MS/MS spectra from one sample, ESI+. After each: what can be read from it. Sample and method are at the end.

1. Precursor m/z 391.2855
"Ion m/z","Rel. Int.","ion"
"95.086","90","C7H11+"
"107.084","80",""
"119.088","78",""
"131.087","120",""
"133.101","203","C10H13+"
"145.102","221","C11H13+"
"147.117","167","C11H15+"
"157.101","94","C12H13+"
"159.118","110","C12H15+"
"173.134","84",""
"213.163","114",""
"355.265","999","C24H35O2+ (2 H2O lost)"
"356.269","170",""
"373.275","88","C24H37O3+ (H2O lost)"
-> The ion is C24H39O4+. Class: Steroids and steroid derivatives. Confidence 1.00. Eluted at 235 s.

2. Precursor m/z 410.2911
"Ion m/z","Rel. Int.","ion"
"79.052","106",""
"85.028","999","C4H5O2+"
"93.069","90","C7H9+"
"105.071","64","C8H9+"
"109.098","61",""
"145.047","144",""
"204.122","61",""
"209.123","69",""
"267.162","66",""
"328.131","61",""
"337.253","61",""
"355.264","92",""
"393.240","53",""
"410.290","920","C23H40NO5+ (precursor)"
-> The ion is C23H40NO5+. Class: Fatty Acyls. Confidence 0.91. Eluted at 240 s.

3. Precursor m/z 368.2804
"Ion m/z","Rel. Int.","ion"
"81.070","51","C6H9+"
"85.028","418","C4H5O2+"
"95.087","38","C7H11+"
"97.063","24",""
"107.085","32","C8H11+"
"123.081","33","C8H11O+"
"147.120","27",""
"149.131","23",""
"157.048","23",""
"189.165","71","C14H21+ (C7H17NO4 lost)"
"199.072","23",""
"309.205","33","C18H29O4+ (C3H9N lost)"
"366.141","91",""
"368.282","999","C21H38NO4+ (precursor)"
-> The ion is C21H38NO4+. Class: Fatty Acyls. Confidence 0.94. Eluted at 248 s.

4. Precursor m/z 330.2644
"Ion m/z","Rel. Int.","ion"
"79.052","57",""
"93.068","115",""
"95.087","65",""
"99.079","67",""
"105.033","64",""
"109.101","108","C8H13+"
"120.092","68",""
"125.095","58",""
"139.113","130",""
"149.060","999","C9H9O2+ (C9H27NO2 lost)"
"150.066","79",""
"263.082","55",""
"277.215","166","C18H29O2+ (2 H2O + NH3 lost)"
"295.231","96",""
-> The ion is C18H36NO4+. Confidence 0.94. Eluted at 272 s.

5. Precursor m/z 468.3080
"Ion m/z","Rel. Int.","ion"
"104.107","906","C5H14NO+"
"124.999","230","C2H6O4P+"
"125.071","90",""
"125.096","90","C8H13O+"
"145.101","87","C11H13+"
"184.074","999","C5H15NO4P+"
"185.076","94",""
"241.159","148","C17H21O+"
"298.165","86",""
"411.217","97",""
"449.259","177",""
"450.259","97",""
"465.286","118",""
"468.312","795","C22H47NO7P+ (precursor)"
-> LPC 14:0, C22H46NO7P, [M+H]+; lysophosphatidylcholine by its class-specific fragments. Eluted at 274 s.

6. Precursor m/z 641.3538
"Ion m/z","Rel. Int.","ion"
"97.101","92","C7H13+"
"125.094","133",""
"135.118","133",""
"149.059","380",""
"153.089","98",""
"163.112","160","C11H15O+"
"227.128","999","C13H15N4+"
"337.108","88","C21H13N4O+"
"397.223","277","C25H29F2NO+•"
"398.227","87",""
"415.232","237",""
"453.247","266",""
"623.345","286","C36H41F2N8+ (H2O lost)"
"624.347","110",""
-> Ion C36H43F2N8O+; neutral C36H42F2N8O, RDBE 19; structure open. Eluted at 292 s.

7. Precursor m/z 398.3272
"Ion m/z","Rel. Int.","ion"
"81.070","41","C6H9+"
"83.083","38",""
"85.028","509","C4H5O2+"
"86.032","91",""
"177.090","28","C11H13O2+"
"199.148","58","C15H19+ (C8H25NO4 lost)"
"211.091","28",""
"214.990","27",""
"237.218","49",""
"337.174","29",""
"339.253","169","C20H35O4+ (C3H9N lost)"
"353.196","32",""
"396.277","33",""
"398.329","999","C23H44NO4+ (precursor)"
-> The ion is C23H44NO4+. Class: Fatty Acyls. Confidence 0.97. Eluted at 297 s.

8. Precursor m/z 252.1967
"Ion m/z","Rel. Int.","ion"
"80.049","136","C5H6N+ (C10H20O2 lost)"
"93.068","49",""
"94.063","132",""
"109.101","54","C8H13+ (C7H13NO2 lost)"
"120.077","51",""
"126.057","51",""
"128.989","49",""
"149.126","51",""
"150.129","325","C10H16N+ (C5H10O2 lost)"
"164.143","133","C11H18N+ (C4H8O2 lost)"
"165.146","54",""
"206.189","156","C14H24N+ (CH2O2 lost)"
"218.047","76",""
"252.197","999","C15H26NO2+ (precursor)"
-> The ion is C15H26NO2+. Confidence 0.96. Eluted at 322 s.

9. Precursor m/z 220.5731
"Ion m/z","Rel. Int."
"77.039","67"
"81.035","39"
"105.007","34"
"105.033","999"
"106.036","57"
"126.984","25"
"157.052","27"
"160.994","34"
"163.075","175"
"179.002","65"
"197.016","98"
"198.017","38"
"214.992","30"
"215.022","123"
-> Unknown. Eluted at 331 s.

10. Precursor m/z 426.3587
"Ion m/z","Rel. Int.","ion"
"85.028","396","C4H5O2+"
"86.032","49",""
"89.059","94",""
"93.069","41",""
"99.084","36",""
"124.085","45",""
"133.086","87",""
"144.104","66",""
"239.151","35",""
"323.093","59",""
"367.290","52",""
"383.473","47",""
"424.271","104",""
"426.359","999","C25H48NO4+ (precursor)"
-> The ion is C25H48NO4+. Class: Fatty Acyls. Confidence 0.97. Eluted at 332 s.

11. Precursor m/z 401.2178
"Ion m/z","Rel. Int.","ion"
"97.028","45","C5H5O2+"
"113.024","72","C5H5O3+"
"123.008","640",""
"141.018","583","C6H5O4+"
"159.029","336","C6H7O5+"
"169.014","531","C7H5O5+"
"170.019","50",""
"187.024","999","C7H7O6+"
"188.028","55",""
"197.010","106",""
"215.020","348","C8H7O7+ (C12H26O lost)"
"225.079","74",""
"243.087","150","C11H15O6+ (C9H18O2 lost)"
"271.084","139",""
-> Ion C20H33O8+, likely [M+H]+ of C20H32O8; structure open. Class: Carboxylic acids and derivatives. Confidence 0.97. Eluted at 340 s.

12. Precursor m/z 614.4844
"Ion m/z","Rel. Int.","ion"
"85.101","314","C6H13+"
"89.059","783","C4H9O2+"
"99.117","198","C7H15+"
"113.133","150","C8H17+"
"133.086","999","C6H13O3+"
"177.112","721","C8H17O4+"
"183.211","116","C13H27+"
"221.140","216","C13H19NO2+•"
"315.290","177","C19H39O3+"
"371.232","111",""
"415.256","325","C18H39O10+ (C13H29N lost)"
"597.460","910","C31H65O10+ (NH3 lost)"
"598.462","368",""
"614.486","751","C31H68NO10+ (precursor)"
-> The ion is C31H68NO10+. Class: Organooxygen compounds. Confidence 0.98. Eluted at 355 s.

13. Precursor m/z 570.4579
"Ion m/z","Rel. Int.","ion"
"85.101","371","C6H13+"
"89.059","814","C4H9O2+"
"99.116","188","C7H15+"
"113.132","161","C8H17+"
"133.086","999","C6H13O3+"
"177.113","604","C8H17O4+"
"221.139","219","C10H21O5+"
"271.264","117","C17H35O2+"
"283.176","87","C12H27O7+"
"315.290","142",""
"371.229","383","C16H35O9+ (C13H29N lost)"
"553.432","935","C29H61O9+ (NH3 lost)"
"554.437","208",""
"570.459","315","C29H64NO9+ (precursor)"
-> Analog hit: Polidocanol | CCCCCCCCCCCCOCCOCCOCCOCCOCCOCCOCCOCCOCCO | [M+NH4]+ | delta -30.0106 | -CH2O. Likely C29H60O9, observed as [M+NH4]+. The link is tentative. Eluted at 359 s.

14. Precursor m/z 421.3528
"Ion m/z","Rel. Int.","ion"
"85.100","351",""
"89.059","999",""
"99.117","195","C7H15+"
"113.133","115","C8H17+"
"127.149","52","C9H19+"
"133.086","787",""
"134.091","63",""
"151.098","78","C6H15O4+"
"177.115","135",""
"183.210","57","C13H27+"
"195.125","74",""
"239.152","467",""
"240.149","45",""
"421.352","95","C23H49O6+ (precursor)"
-> Ion C23H49O6+, likely [M+H]+ of C23H48O6; structure open. Class: Organooxygen compounds. Confidence 0.95. Eluted at 366 s.
Chance of each structure for C23H48O6 [M+H]+: 2-[2-[2-[2-(2-tridecoxyethoxy)ethoxy]ethoxy]ethoxy]ethanol, CCCCCCCCCCCCCOCCOCCOCCOCCOCCO 0.46; CC(C)CC(C)CC(C)CC(C)COCCOCCOCCOCCOCCO 0.04; CC(C)CC(C)CCCC(C)CCOCCOCCOCCOCCOCCO 0.03; something else 0.47

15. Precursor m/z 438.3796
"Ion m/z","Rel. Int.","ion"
"85.101","223","C6H13+"
"89.060","999",""
"133.087","910",""
"134.984","88",""
"152.996","97",""
"162.979","126",""
"177.113","236",""
"180.991","305",""
"183.211","111","C13H27+"
"195.124","107",""
"237.051","128",""
"239.151","941",""
"421.353","458","C23H49O6+ (NH3 lost)"
"422.355","91",""
-> Ion C23H52NO6+, likely [M+NH4]+ of C23H48O6; structure open. Class: Organooxygen compounds. Confidence 0.97. Eluted at 373 s.
Chance of each structure for C23H48O6 [M+NH4]+: 2-[2-[2-[2-(2-tridecoxyethoxy)ethoxy]ethoxy]ethoxy]ethanol, CCCCCCCCCCCCCOCCOCCOCCOCCOCCO 0.30; something else 0.70

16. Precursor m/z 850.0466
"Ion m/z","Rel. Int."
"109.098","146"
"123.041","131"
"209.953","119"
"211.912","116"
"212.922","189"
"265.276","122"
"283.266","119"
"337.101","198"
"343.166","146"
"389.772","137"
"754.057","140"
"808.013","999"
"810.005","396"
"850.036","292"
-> No confident match or formula. Eluted at 469 s.

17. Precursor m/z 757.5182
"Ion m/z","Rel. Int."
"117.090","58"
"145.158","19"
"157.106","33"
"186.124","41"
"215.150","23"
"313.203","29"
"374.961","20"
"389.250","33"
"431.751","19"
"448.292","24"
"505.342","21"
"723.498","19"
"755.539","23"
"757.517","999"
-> Not annotated. Eluted at 495 s.

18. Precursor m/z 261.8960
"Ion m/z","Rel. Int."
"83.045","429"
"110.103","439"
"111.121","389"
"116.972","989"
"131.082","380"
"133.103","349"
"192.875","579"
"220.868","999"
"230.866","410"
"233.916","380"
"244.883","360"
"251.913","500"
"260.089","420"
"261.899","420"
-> No confident match or formula. Eluted at 527 s.

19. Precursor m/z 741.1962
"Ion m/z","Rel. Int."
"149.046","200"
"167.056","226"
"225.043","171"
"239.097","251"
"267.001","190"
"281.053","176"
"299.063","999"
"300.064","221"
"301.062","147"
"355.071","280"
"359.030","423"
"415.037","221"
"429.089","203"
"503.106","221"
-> Unknown. Eluted at 539 s.

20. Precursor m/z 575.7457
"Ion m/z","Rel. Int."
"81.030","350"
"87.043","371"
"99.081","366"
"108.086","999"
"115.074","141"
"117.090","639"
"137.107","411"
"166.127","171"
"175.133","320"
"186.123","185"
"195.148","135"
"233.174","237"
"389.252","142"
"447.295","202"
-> Unknown. Eluted at 549 s.

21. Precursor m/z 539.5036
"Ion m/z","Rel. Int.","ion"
"81.069","310","C6H9+"
"95.086","366","C7H11+"
"97.065","253","C6H9O+"
"109.101","376","C8H13+"
"121.101","185","C9H13+"
"135.116","230","C10H15+"
"239.233","224",""
"247.248","532",""
"257.248","419","C16H33O2+"
"265.253","999","C18H33O+"
"282.282","667",""
"283.284","177",""
"503.484","170","C34H63O2+ (2 H2O lost)"
"537.341","393",""
-> The ion is C34H67O4+. Class: Fatty Acyls. Confidence 0.99. Eluted at 579 s.

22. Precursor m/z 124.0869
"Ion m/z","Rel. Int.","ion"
"83.060","31","C4H7N2+ (C2H3N lost)"
"95.084","5",""
"99.890","5",""
"107.059","18",""
"124.087","999","C6H10N3+ (precursor)"
-> The ion is C6H10N3+. Confidence 1.00. Eluted at 601 s.

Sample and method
Organism or sample type: Homo sapiens
MS platform: maXis
Treatment: antibiotic use: <6 months
Clinical group: rotavirus vaccine responder
Cesarean delivery: No
Material: stool
Extract: 90% ethanol
Project: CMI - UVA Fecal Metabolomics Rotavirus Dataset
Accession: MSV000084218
